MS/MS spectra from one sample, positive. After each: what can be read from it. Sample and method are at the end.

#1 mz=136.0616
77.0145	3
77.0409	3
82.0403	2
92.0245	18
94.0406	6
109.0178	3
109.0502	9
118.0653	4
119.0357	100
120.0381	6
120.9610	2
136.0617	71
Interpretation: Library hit: Adenine; C5H5N5; [M+H]+; Nc1ncnc2[nH]cnc12. Class: Imidazopyrimidines. Retention time: 33 s.
Peaks: 136.0617: precursor; 119.0357: C5H3N4+ (NH3 lost); 109.0502: C4H5N4+ (HCN lost); 94.0406: C4H4N3+ (CH2N2 lost); 92.0245: C4H2N3+ (CH4N2 lost); 82.0403: C3H4N3+ (C2H2N2 lost)

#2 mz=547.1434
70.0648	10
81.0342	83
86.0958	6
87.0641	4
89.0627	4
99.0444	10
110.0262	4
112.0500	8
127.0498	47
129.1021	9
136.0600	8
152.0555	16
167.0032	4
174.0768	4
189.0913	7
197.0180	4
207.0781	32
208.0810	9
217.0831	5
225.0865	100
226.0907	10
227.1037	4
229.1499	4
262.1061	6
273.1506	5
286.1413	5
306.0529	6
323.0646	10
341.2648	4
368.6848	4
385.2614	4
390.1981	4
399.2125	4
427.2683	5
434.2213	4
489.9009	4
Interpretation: Likely formula C20H27N4O12P ([M+H]+, ion C20H28N4O12P+). Likely class: Pyrimidine nucleotides. Confidence 0.90. Retention time: 128 s.
Possible structures for C20H27N4O12P [M+H]+ (probability): Cc1cn(C2CC(O)C(COP(=O)(O)OC3CC(n4cc(C)c(=O)[nH]c4=O)OC3CO)O2)c(=O)[nH]c1=O, p=45%; Cc1cn(C2CC(OP(=O)(O)OC3CC(n4cc(C)c(=O)[nH]c4=O)OC3CO)C(CO)O2)c(=O)[nH]c1=O, p=27%; Cc1cn(C2CC(OP(=O)(O)OCC3(CO)Cc4c(C)c(=O)[nH]c(=O)n4CO3)C(CO)O2)c(=O)[nH]c1=O, p=3%; something else, p=25%
Peaks: 306.0529: C14H13NO5P+; 225.0865: C10H13N2O4+; 207.0781: C8H16O4P+; 189.0913: C12H13O2+; 174.0768: C7H12NO4+; 152.0555: C4H10NO5+; 136.0600: C4H10NO4+; 129.1021: C6H13N2O+; 127.0498: C5H7N2O2+; 112.0500: C4H6N3O+; 99.0444: C5H7O2+; 86.0958: C5H12N+; 81.0342: C5H5O+; 70.0648: C4H8N+

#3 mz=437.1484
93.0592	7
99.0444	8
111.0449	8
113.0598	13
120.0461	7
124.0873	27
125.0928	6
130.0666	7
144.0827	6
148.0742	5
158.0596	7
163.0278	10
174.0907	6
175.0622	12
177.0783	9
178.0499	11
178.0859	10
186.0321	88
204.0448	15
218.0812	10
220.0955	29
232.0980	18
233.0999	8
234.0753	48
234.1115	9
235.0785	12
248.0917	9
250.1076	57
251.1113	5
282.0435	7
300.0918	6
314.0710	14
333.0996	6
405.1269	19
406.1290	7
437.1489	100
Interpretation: Likely formula C19H24N4O6S ([M+H]+, ion C19H25N4O6S+). Confidence 0.95. Retention time: 187 s.
Peaks: 437.1489: precursor; 333.0996: C18H13N4O3+; 314.0710: C13H16NO6S+; 282.0435: C12H12NO5S+; 250.1076: C13H16NO4+; 248.0917: C13H14NO4+; 234.1115: C13H16NO3+; 234.0753: C12H12NO4+; 232.0980: C13H14NO3+; 220.0955: C10H12N4O2+•; 218.0812: C12H12NO3+; 186.0321: C11H6O3+•; 178.0859: C10H12NO2+; 178.0499: C9H8NO3+; 175.0622: C8H7N4O+; 174.0907: C11H12NO+; 158.0596: C10H8NO+; 124.0873: C6H10N3+; 113.0598: C6H9O2+; 111.0449: C6H7O2+; 99.0444: C5H7O2+

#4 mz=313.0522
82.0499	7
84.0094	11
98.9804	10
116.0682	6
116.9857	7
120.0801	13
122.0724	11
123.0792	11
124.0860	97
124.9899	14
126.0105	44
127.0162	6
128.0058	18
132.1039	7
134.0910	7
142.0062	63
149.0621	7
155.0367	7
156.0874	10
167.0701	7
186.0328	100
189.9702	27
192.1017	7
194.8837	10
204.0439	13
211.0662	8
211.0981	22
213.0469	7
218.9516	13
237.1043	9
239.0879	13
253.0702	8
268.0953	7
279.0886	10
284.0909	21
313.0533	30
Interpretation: Likely formula C12H13ClN4O2S ([M+H]+, ion C12H14ClN4O2S+). Likely class: Benzene and substituted derivatives. Confidence 0.97. Retention time: 212 s.
Peaks: 313.0533: precursor; 211.0981: C12H11N4+; 204.0439: C11H9ClN2+•; 192.1017: C11H14NO2+; 189.9702: C4H3ClN4OS+•; 186.0328: C6H8N3O2S+; 155.0367: C7H8ClN2+; 126.0105: C6H5ClN+; 124.9899: C5H2ClN2+; 124.0860: C6H10N3+; 123.0792: C6H9N3+•; 120.0801: C8H10N+

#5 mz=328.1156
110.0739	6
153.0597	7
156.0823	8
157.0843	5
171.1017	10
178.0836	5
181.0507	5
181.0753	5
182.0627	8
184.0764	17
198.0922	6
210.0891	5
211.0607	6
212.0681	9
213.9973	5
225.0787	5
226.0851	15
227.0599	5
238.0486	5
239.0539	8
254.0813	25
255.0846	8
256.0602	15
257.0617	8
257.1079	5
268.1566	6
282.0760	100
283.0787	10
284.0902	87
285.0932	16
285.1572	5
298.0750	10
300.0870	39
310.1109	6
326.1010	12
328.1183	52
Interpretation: The ion is C18H18NO5+. Confidence 0.94. Retention time: 219 s.
Peaks: 328.1183: precursor; 300.0870: C16H14NO5+ (C2H4 lost); 282.0760: C16H12NO4+ (C2H6O lost); 256.0602: C14H10NO4+ (C4H8O lost); 254.0813: C15H12NO3+ (C3H6O2 lost); 226.0851: C14H12NO2+; 211.0607: C10H11O5+; 198.0922: C13H12NO+

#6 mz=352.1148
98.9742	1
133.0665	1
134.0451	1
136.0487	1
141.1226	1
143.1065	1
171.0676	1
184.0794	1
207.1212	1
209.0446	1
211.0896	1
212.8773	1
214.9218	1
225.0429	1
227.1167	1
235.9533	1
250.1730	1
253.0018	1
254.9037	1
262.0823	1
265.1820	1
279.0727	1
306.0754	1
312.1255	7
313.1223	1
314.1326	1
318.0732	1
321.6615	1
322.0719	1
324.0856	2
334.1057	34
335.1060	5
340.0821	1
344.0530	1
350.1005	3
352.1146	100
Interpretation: The ion is C18H19NNaO5+. Confidence 0.96. Retention time: 259 s.
Peaks: 352.1146: precursor; 334.1057: C18H17NNaO4+ (H2O lost); 324.0856: C16H15NNaO5+ (C2H4 lost); 306.0754: C16H13NNaO4+ (C2H6O lost)

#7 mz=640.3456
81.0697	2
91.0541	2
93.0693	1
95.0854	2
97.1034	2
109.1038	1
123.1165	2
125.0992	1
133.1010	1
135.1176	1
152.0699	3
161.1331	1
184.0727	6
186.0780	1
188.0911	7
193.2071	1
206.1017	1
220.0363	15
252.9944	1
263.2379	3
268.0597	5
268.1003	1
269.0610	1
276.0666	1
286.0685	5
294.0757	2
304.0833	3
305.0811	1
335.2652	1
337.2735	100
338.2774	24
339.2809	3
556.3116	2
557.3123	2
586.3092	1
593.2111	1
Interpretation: The ion is C29H55NO12P+. Likely class: Glycerophospholipids. Confidence 1.00. Retention time: 359 s.
Peaks: 337.2735: C21H37O3+; 286.0685: C8H17NO8P+; 268.0597: C15H10NO4+; 220.0363: C7H11NO5P+; 188.0911: C8H14NO4+

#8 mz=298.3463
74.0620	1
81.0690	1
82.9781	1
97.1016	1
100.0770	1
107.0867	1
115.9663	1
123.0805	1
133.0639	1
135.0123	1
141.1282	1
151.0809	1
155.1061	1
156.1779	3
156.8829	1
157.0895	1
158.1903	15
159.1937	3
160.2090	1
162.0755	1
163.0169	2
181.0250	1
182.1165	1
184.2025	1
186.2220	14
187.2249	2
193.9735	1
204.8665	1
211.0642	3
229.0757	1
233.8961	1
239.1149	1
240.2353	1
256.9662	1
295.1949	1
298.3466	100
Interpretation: The ion is C20H44N+. Likely class: Organonitrogen compounds. Confidence 0.97. Retention time: 369 s.
Peaks: 298.3466: precursor; 186.2220: C12H28N+; 158.1903: C10H24N+; 97.1016: C7H13+

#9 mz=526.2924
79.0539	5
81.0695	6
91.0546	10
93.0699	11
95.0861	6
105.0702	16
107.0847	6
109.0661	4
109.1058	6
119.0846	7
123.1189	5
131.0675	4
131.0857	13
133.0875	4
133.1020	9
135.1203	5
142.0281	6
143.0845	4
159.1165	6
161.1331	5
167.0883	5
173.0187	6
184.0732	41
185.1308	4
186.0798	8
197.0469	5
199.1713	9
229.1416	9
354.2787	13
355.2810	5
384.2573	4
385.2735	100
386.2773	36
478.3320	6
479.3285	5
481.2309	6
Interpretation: The ion is C27H45NO7P+. Likely class: Glycerophospholipids. Confidence 0.99. Retention time: 374 s.
Peaks: 385.2735: C25H37O3+; 161.1331: C12H17+; 159.1165: C12H15+; 133.1020: C10H13+; 131.0857: C10H11+; 119.0846: C9H11+; 107.0847: C8H11+; 105.0702: C8H9+; 95.0861: C7H11+; 93.0699: C7H9+; 91.0546: C7H7+; 81.0695: C6H9+; 79.0539: C6H7+

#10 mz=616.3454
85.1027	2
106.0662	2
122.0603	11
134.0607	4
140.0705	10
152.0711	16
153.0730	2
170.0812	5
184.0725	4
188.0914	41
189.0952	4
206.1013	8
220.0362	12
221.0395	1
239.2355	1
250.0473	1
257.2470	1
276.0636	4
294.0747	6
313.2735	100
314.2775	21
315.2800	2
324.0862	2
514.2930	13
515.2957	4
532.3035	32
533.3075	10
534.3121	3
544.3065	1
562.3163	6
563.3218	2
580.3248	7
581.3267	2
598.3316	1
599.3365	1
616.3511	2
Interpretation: Likely formula C27H54NO12P ([M+H]+, ion C27H55NO12P+). Likely class: Glycerophospholipids. Confidence 0.91. Retention time: 376 s.
Possible structures for C27H54NO12P [M+H]+ (probability): CCCCCCCCCCCCCCCC(=O)OCC(O)COP(=O)(O)OCCNCC1(O)OCC(O)C(O)C1O, p=41%; CCCCCCCCCCCCCCCC(=O)OC(CO)COP(=O)(O)OCCNCC1(O)OCC(O)C(O)C1O, p=13%; something else, p=46%
Peaks: 616.3511: precursor; 580.3248: C27H51NO10P+ (2 H2O lost); 562.3163: C27H49NO9P+ (3 H2O lost); 532.3035: C26H47NO8P+ (CH8O4 lost); 514.2930: C26H45NO7P+; 313.2735: C19H37O3+; 220.0362: C7H11NO5P+; 206.1013: C8H16NO5+; 188.0914: C8H14NO4+; 170.0812: C8H12NO3+; 152.0711: C8H10NO2+; 140.0705: C7H10NO2+; 122.0603: C7H8NO+

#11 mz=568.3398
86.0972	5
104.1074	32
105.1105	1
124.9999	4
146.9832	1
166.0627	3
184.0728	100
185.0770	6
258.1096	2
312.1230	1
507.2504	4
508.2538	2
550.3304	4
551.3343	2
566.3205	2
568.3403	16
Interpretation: LPC 22:6, C30H50NO7P, [M+H]+; lysophosphatidylcholine by its class-specific fragments. The chain is known only by its carbons and double bonds. Retention time: 382 s.
Peaks: 568.3403: precursor; 550.3304: C30H49NO6P+ (H2O lost); 104.1074: C5H14NO+; 86.0972: C5H12N+

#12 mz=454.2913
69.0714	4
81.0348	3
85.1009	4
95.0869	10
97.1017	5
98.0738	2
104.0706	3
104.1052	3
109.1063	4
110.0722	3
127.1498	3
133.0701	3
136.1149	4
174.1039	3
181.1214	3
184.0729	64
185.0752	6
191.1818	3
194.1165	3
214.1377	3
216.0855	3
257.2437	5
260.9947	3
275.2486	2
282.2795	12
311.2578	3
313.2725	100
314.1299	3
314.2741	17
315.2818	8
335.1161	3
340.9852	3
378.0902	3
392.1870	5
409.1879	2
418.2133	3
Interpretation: The ion is C21H45NO7P+. Likely class: Glycerophospholipids. Confidence 0.97. Retention time: 385 s.
Peaks: 313.2725: C19H37O3+; 282.2795: C18H36NO+; 97.1017: C7H13+; 85.1009: C6H13+

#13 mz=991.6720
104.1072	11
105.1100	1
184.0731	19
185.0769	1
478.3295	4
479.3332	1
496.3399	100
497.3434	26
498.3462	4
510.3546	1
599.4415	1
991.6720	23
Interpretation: The ion is C48H101N2O14P2+. Likely class: Glycerophospholipids. Confidence 0.98. Retention time: 395 s.
Peaks: 991.6720: precursor; 104.1072: C5H14NO+

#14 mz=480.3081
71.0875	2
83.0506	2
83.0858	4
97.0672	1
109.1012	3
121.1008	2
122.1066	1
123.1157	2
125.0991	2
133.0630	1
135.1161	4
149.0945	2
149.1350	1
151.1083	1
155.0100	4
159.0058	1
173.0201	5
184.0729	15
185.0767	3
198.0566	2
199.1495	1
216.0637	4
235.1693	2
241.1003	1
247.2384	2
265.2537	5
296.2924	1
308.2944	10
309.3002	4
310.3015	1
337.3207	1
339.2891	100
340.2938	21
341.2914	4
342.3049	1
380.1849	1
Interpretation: The ion is C23H47NO7P+. Likely class: Glycerophospholipids. Confidence 1.00. Retention time: 399 s.
Peaks: 339.2891: C21H39O3+; 308.2944: C20H38NO+; 265.2537: C18H33O+; 173.0201: C3H10O6P+; 135.1161: C10H15+

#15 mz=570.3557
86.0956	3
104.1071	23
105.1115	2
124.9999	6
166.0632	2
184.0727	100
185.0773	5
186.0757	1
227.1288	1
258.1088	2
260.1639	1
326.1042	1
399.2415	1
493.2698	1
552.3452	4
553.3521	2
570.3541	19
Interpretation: LPC 22:5, C30H52NO7P, [M+H]+; lysophosphatidylcholine by its class-specific fragments. Retention time: 400 s.
Peaks: 570.3541: precursor; 552.3452: C30H51NO6P+ (H2O lost); 124.9999: C2H6O4P+; 104.1071: C5H14NO+

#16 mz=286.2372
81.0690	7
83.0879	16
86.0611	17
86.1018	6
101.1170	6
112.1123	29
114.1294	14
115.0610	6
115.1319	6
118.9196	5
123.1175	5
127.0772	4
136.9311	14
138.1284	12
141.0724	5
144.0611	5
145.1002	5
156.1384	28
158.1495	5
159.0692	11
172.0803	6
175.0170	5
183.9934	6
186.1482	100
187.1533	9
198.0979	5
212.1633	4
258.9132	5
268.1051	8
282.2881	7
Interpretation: Likely formula C16H31NO3 ([M+H]+, ion C16H32NO3+). Confidence 0.95. Retention time: 401 s.
Peaks: 186.1482: C10H20NO2+; 156.1384: C9H18NO+; 145.1002: C11H13+; 138.1284: C9H16N+; 123.1175: C9H15+; 112.1123: C7H14N+; 81.0690: C6H9+

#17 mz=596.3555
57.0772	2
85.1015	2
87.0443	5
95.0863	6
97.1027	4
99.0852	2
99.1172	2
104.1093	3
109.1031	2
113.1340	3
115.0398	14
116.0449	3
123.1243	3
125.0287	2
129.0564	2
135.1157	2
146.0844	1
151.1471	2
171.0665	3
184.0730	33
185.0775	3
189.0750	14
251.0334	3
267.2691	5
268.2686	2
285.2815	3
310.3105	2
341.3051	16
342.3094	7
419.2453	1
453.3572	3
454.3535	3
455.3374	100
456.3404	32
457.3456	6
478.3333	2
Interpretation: The ion is C28H55NO10P+. Likely class: Glycerophospholipids. Confidence 0.98. Retention time: 448 s.
Peaks: 455.3374: C26H47O6+; 341.3051: C21H41O3+; 267.2691: C18H35O+; 189.0750: C8H13O5+; 115.0398: C5H7O3+; 95.0863: C7H11+; 87.0443: C4H7O2+

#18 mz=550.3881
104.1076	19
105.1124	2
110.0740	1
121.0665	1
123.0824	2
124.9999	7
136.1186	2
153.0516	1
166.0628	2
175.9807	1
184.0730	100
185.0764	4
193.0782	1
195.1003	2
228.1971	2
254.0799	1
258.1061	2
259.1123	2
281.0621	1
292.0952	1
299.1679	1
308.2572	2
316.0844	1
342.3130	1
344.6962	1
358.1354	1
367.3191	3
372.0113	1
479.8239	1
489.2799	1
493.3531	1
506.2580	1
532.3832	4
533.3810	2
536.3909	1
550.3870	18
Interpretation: Lipid: LPC 20:1 (C28H56NO7P, [M+H]+). Retention time: 449 s.
Peaks: 550.3870: precursor; 124.9999: C2H6O4P+; 104.1076: C5H14NO+

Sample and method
Instrument: impact
Medium: Soothill artificial sputum medium
Time: 72 h
Setting: static 24-well plate, 37 C
Run type: medium control
Project: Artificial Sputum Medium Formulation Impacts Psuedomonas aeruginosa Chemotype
